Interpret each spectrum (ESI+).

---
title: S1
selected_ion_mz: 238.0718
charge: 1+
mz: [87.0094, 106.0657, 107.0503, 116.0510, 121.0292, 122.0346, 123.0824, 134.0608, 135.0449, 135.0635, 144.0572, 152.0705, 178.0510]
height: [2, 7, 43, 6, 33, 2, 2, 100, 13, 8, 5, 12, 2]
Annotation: C11H12NO5+; most likely C11H11NO5 as [M+H]+. No structure assigned. Class: Organooxygen compounds. (p = 0.98). Eluted at 78 s.
Structure candidates for C11H11NO5 [M+H]+, most likely first: O=C(O)CC(=O)NCC(=O)c1ccc(O)cc1 (in silico): 17%; not listed: 83%
Peak assignments: 106.0657 C7H8N+; 107.0503 C7H7O+; 116.0510 C8H6N+; 121.0292 C7H5O2+; 134.0608 C8H8NO+; 135.0449 C8H7O2+; 152.0705 C8H10NO2+ (C3H2O3 lost)

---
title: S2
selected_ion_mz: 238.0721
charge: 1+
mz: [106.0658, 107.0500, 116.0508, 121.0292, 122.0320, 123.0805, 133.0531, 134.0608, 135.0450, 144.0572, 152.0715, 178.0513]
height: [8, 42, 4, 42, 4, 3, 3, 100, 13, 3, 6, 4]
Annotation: C11H12NO5+; most likely C11H11NO5 as [M+H]+. No structure assigned. Class: Organooxygen compounds. (p = 0.98). Eluted at 80 s.
Structure candidates for C11H11NO5 [M+H]+, most likely first: O=C(O)CC(=O)NCC(=O)c1ccc(O)cc1 (in silico): 17%; not listed: 83%
Peak assignments: 106.0658 C7H8N+; 107.0500 C7H7O+; 121.0292 C7H5O2+; 134.0608 C8H8NO+; 135.0450 C8H7O2+; 152.0715 C8H10NO2+ (C3H2O3 lost)

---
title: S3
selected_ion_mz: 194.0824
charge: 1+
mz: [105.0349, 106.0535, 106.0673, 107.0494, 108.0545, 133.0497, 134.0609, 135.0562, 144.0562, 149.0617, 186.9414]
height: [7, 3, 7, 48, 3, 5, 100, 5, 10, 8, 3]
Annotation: The ion is C10H12NO3+. (p = 1.00). Eluted at 93 s.
Peak assignments: 105.0349 C7H5O+ (C3H7NO2 lost); 107.0494 C7H7O+ (C3H5NO2 lost); 134.0609 C8H8NO+ (C2H4O2 lost); 149.0617 C9H9O2+ (CH3NO lost)

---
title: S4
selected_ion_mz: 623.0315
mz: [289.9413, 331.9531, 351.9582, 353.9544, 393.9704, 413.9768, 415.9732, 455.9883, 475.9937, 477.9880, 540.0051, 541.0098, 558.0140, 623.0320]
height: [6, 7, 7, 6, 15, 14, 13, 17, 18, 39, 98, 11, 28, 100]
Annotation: Unknown. Eluted at 160 s.

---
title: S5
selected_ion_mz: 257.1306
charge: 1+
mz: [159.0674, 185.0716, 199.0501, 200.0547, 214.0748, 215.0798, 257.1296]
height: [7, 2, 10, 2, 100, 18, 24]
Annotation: The ion is C15H17N2O2+. (p = 1.00). Eluted at 171 s.
Peak assignments: 199.0501 C11H7N2O2+ (C4H10 lost); 214.0748 C12H10N2O2+•; 257.1296 precursor

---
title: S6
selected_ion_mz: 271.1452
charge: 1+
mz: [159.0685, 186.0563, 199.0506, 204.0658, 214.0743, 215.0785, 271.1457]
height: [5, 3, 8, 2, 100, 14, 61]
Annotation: Putatively Quinolactacin A (C16H18N2O2, [M+H]+): c12c(c(=O)c3ccccc3n1C)C(=O)NC2C(C)CC. Class: Organoheterocyclic compounds / Quinolines and derivatives. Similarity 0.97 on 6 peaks. Eluted at 191 s.
Peak assignments: 186.0563 C11H8NO2+ (C5H11N lost); 199.0506 C11H7N2O2+ (C5H12 lost); 214.0743 C12H10N2O2+•; 271.1457 precursor

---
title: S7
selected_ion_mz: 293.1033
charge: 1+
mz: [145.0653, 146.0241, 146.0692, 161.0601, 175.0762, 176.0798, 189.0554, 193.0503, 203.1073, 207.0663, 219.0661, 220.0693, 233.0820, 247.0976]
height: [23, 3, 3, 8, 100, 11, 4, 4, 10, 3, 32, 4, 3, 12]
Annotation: C15H17O6+; most likely C15H16O6 as [M+H]+. No structure assigned. (p = 0.97). Eluted at 212 s.
Structure candidates for C15H16O6 [M+H]+, most likely first: COc1c(C)c2c(c(O)c1CC=C(C)C(=O)O)C(=O)OC2: 16%; COc1c(C)c2c(c3c1CC(C(C)C(=O)O)O3)C(=O)OC2 (in silico): 12%; not listed: 72%
Peak assignments: 145.0653 C10H9O+; 161.0601 C10H9O2+; 175.0762 C11H11O2+; 193.0503 C10H9O4+; 203.1073 C13H15O2+ (C2H2O4 lost); 219.0661 C12H11O4+ (C3H6O2 lost); 247.0976 C14H15O4+ (CH2O2 lost)

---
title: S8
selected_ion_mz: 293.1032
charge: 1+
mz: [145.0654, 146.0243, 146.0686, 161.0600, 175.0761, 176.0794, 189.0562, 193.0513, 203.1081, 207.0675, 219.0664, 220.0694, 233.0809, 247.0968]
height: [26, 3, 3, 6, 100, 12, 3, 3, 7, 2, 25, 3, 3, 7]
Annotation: C15H17O6+; most likely C15H16O6 as [M+H]+. No structure assigned. (p = 0.97). Eluted at 214 s.
Structure candidates for C15H16O6 [M+H]+, most likely first: COc1c(C)c2c(c(O)c1CC=C(C)C(=O)O)C(=O)OC2: 16%; COc1c(C)c2c(c3c1CC(C(C)C(=O)O)O3)C(=O)OC2 (in silico): 12%; not listed: 72%
Peak assignments: 145.0654 C10H9O+; 161.0600 C10H9O2+; 175.0761 C11H11O2+; 203.1081 C13H15O2+ (C2H2O4 lost); 219.0664 C12H11O4+ (C3H6O2 lost); 247.0968 C14H15O4+ (CH2O2 lost)

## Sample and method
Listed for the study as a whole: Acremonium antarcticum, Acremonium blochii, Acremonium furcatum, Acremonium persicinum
Acquired on: impact HD
Study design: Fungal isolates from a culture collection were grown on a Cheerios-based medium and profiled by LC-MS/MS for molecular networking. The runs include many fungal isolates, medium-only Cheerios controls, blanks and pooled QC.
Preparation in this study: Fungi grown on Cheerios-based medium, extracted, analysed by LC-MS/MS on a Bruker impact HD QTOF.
Run details: method: LC-MS/MS, Bruker impact HD; medium: Cheerios-based medium
Project: Metabolomic fungi samples grown on a Cheerios-based medium
